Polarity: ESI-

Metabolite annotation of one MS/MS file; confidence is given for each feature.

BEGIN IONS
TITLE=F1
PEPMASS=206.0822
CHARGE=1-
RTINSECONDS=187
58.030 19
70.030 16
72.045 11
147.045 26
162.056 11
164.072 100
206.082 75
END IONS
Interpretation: Ion formula C11H12NO3-; adduct and structure open. Likely class: Carboxylic acids and derivatives. Confidence 1.00.
Annotated peaks: 58.030 = C2H4NO- | 70.030 = C3H4NO- | 72.045 = C3H6NO- | 147.045 = C9H7O2- | 162.056 = C9H8NO2- | 164.072 = C9H10NO2- | 206.082 = C11H12NO3- precursor

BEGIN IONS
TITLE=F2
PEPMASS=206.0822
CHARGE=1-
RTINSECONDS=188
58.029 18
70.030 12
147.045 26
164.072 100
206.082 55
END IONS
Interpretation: Best structure, with high confidence: N-acetylphenylalanine, CC(=O)NC(Cc1ccccc1)C(=O)O (C11H13NO3, [M-H]-). Likely class: Carboxylic acids and derivatives. Confidence 0.94.
Annotated peaks: 58.029 = C2H4NO- | 70.030 = C3H4NO- | 147.045 = C9H7O2- | 164.072 = C9H10NO2- | 206.082 = C11H12NO3- precursor
Ranked candidates for C11H13NO3 [M-H]-: N-acetylphenylalanine, CC(=O)NC(Cc1ccccc1)C(=O)O, p=94% | other, p=6%

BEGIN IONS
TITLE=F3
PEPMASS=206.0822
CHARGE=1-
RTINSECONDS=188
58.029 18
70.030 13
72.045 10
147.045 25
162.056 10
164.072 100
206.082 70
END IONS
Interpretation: Ion formula C11H12NO3-; adduct and structure open. Likely class: Carboxylic acids and derivatives. Confidence 1.00.
Annotated peaks: 58.029 = C2H4NO- | 70.030 = C3H4NO- | 72.045 = C3H6NO- | 147.045 = C9H7O2- | 162.056 = C9H8NO2- | 164.072 = C9H10NO2- | 206.082 = C11H12NO3- precursor

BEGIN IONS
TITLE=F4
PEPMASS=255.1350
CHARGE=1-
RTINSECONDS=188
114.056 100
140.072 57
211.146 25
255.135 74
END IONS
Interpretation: Ion formula C12H19N2O4-; adduct and structure open. Likely class: Carboxylic acids and derivatives. Confidence 1.00.
Annotated peaks: 114.056 = C5H8NO2- | 140.072 = C7H10NO2- | 211.146 = C11H19N2O2- | 255.135 = C12H19N2O4- precursor

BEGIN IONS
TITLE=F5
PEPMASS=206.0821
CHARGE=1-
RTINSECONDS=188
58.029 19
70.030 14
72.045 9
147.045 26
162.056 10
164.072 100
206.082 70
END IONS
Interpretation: Ion formula C11H12NO3-; adduct and structure open. Likely class: Carboxylic acids and derivatives. Confidence 1.00.
Annotated peaks: 58.029 = C2H4NO- | 70.030 = C3H4NO- | 72.045 = C3H6NO- | 147.045 = C9H7O2- | 162.056 = C9H8NO2- | 164.072 = C9H10NO2- | 206.082 = C11H12NO3- precursor

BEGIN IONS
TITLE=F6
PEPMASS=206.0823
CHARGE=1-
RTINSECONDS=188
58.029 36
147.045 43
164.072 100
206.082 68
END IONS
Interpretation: Ion formula C11H12NO3-; adduct and structure open. Likely class: Carboxylic acids and derivatives. Confidence 1.00.
Annotated peaks: 58.029 = C2H4NO- | 147.045 = C9H7O2- | 164.072 = C9H10NO2- | 206.082 = C11H12NO3- precursor

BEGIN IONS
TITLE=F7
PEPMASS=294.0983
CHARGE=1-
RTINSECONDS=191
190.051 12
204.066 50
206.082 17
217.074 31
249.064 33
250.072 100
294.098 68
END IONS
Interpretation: Likely formula C14H17NO6 ([M-H]-, ion C14H16NO6-). Confidence 0.98.
Annotated peaks: 190.051 = C10H8NO3- | 204.066 = C11H10NO3- | 206.082 = C11H12NO3- | 217.074 = C12H11NO3-• | 249.064 = C12H11NO5-• | 250.072 = C12H12NO5- | 294.098 = C14H16NO6- precursor
Ranked candidates for C14H17NO6 [M-H]-: COc1cc(C=CC(=O)NC(C(=O)O)C(C)O)ccc1O (in silico), p=7% | COC(=Cc1ccc(O)cc1)C(=O)NC(C(=O)O)C(C)O, p=3% | other, p=90%

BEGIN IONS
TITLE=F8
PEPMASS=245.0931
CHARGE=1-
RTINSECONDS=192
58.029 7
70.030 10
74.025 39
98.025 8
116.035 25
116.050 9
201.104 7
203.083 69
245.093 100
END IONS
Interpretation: N-Acetyltryptophan, C13H14N2O3, [M-H]-, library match (level 2). SMILES O=C(O)C(Cc1c[nH]c2ccccc12)N=C(C)O. Compound class: Carboxylic acids and derivatives.
Annotated peaks: 58.029 = C2H4NO- | 70.030 = C3H4NO- | 74.025 = C2H4NO2- glycinate | 98.025 = C4H4NO2- | 116.035 = C4H6NO3- | 116.050 = C8H6N- | 201.104 = C12H13N2O- | 203.083 = C11H11N2O2- | 245.093 = C13H13N2O3- precursor

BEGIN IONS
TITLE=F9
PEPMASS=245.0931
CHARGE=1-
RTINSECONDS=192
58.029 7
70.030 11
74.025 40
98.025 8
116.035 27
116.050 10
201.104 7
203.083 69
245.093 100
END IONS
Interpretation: Level 2: N-Acetyltryptophan | C13H14N2O3 | [M-H]- | N(=C(C)O)C(Cc1c[nH]c2ccccc12)C(=O)O. (Organic acids and derivatives / Carboxylic acids and derivatives).
Annotated peaks: 58.029 = C2H4NO- | 70.030 = C3H4NO- | 74.025 = C2H4NO2- glycinate | 98.025 = C4H4NO2- | 116.035 = C4H6NO3- | 116.050 = C8H6N- | 201.104 = C12H13N2O- | 203.083 = C11H11N2O2- | 245.093 = C13H13N2O3- precursor

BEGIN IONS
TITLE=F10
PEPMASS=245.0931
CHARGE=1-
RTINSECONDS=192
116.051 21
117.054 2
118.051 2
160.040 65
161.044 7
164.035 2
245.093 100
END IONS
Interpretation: Likely formula C13H14N2O3 ([M-H]-, ion C13H13N2O3-). Likely class: Indoles and derivatives. Confidence 0.98.
Annotated peaks: 116.051 = C8H6N- | 160.040 = C9H6NO2- | 245.093 = C13H13N2O3- precursor

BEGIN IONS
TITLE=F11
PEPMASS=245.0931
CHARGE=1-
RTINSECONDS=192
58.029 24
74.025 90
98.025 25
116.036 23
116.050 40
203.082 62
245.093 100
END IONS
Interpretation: N-Acetyltryptophan, C13H14N2O3, [M-H]-, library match (level 2). SMILES c1ccc2c(CC(N=C(C)O)C(=O)O)c[nH]c2c1. Class: Carboxylic acids and derivatives.
Annotated peaks: 58.029 = C2H4NO- | 74.025 = C2H4NO2- glycinate | 98.025 = C4H4NO2- | 116.036 = C4H6NO3- | 116.050 = C8H6N- | 203.082 = C11H11N2O2- | 245.093 = C13H13N2O3- precursor

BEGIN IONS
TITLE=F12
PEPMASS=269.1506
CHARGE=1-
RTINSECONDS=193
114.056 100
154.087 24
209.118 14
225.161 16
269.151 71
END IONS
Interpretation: Ion formula C13H21N2O4-; adduct and structure open. Likely class: Carboxylic acids and derivatives. Confidence 1.00.
Annotated peaks: 114.056 = C5H8NO2- | 154.087 = C8H12NO2- | 209.118 = C12H17O3- | 225.161 = C12H21N2O2- | 269.151 = C13H21N2O4- precursor

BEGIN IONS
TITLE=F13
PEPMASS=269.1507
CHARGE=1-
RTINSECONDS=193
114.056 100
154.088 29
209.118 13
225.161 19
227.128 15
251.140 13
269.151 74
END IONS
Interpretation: Ion formula C13H21N2O4-; adduct and structure open. Likely class: Carboxylic acids and derivatives. Confidence 1.00.
Annotated peaks: 114.056 = C5H8NO2- | 154.088 = C8H12NO2- | 209.118 = C12H17O3- | 225.161 = C12H21N2O2- | 227.128 = C12H19O4- | 251.140 = C13H19N2O3- | 269.151 = C13H21N2O4- precursor

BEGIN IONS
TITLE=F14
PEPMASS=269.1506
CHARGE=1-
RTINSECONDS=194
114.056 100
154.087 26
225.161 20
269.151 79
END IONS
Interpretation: Ion formula C13H21N2O4-; adduct and structure open. Likely class: Carboxylic acids and derivatives. Confidence 1.00.
Annotated peaks: 114.056 = C5H8NO2- | 154.087 = C8H12NO2- | 225.161 = C12H21N2O2- | 269.151 = C13H21N2O4- precursor

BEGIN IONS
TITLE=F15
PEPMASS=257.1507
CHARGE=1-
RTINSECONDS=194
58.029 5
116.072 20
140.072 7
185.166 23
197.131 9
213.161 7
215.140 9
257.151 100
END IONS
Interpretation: Ion formula C12H21N2O4-; adduct and structure open. Confidence 1.00.
Annotated peaks: 58.029 = C2H4NO- | 116.072 = C5H10NO2- | 140.072 = C7H10NO2- | 185.166 = C10H21N2O- | 213.161 = C11H21N2O2- | 215.140 = C10H19N2O3- | 257.151 = C12H21N2O4- precursor

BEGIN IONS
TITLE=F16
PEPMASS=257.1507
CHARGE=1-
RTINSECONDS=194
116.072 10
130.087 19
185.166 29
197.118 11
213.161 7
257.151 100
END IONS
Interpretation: Likely formula C12H22N2O4 ([M-H]-, ion C12H21N2O4-). Likely class: Carboxylic acids and derivatives. Confidence 0.99.
Annotated peaks: 116.072 = C5H10NO2- | 130.087 = C6H12NO2- | 185.166 = C10H21N2O- | 197.118 = C11H17O3- | 213.161 = C11H21N2O2- | 257.151 = C12H21N2O4- precursor

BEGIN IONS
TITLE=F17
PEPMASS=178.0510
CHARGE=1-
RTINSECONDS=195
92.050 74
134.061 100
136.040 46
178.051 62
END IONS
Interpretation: Likely formula C9H9NO3 ([M-H]-, ion C9H8NO3-). Confidence 1.00.
Annotated peaks: 92.050 = C6H6N- | 134.061 = C8H8NO- | 136.040 = C7H6NO2- | 178.051 = C9H8NO3- precursor
Ranked candidates for C9H9NO3 [M-H]-: N-Acetylanthranilic acid, CC(=O)Nc1ccccc1C(=O)O, p=46% | 4-Acetamidobenzoic acid, CC(=O)Nc1ccc(C(=O)O)cc1, p=19% | other, p=35%

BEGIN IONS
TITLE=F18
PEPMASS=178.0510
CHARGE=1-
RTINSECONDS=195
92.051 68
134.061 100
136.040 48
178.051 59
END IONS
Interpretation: Likely formula C9H9NO3 ([M-H]-, ion C9H8NO3-). Confidence 1.00.
Annotated peaks: 92.051 = C6H6N- | 134.061 = C8H8NO- | 136.040 = C7H6NO2- | 178.051 = C9H8NO3- precursor
Ranked candidates for C9H9NO3 [M-H]-: N-Acetylanthranilic acid, CC(=O)Nc1ccccc1C(=O)O, p=46% | 4-Acetamidobenzoic acid, CC(=O)Nc1ccc(C(=O)O)cc1, p=19% | other, p=35%
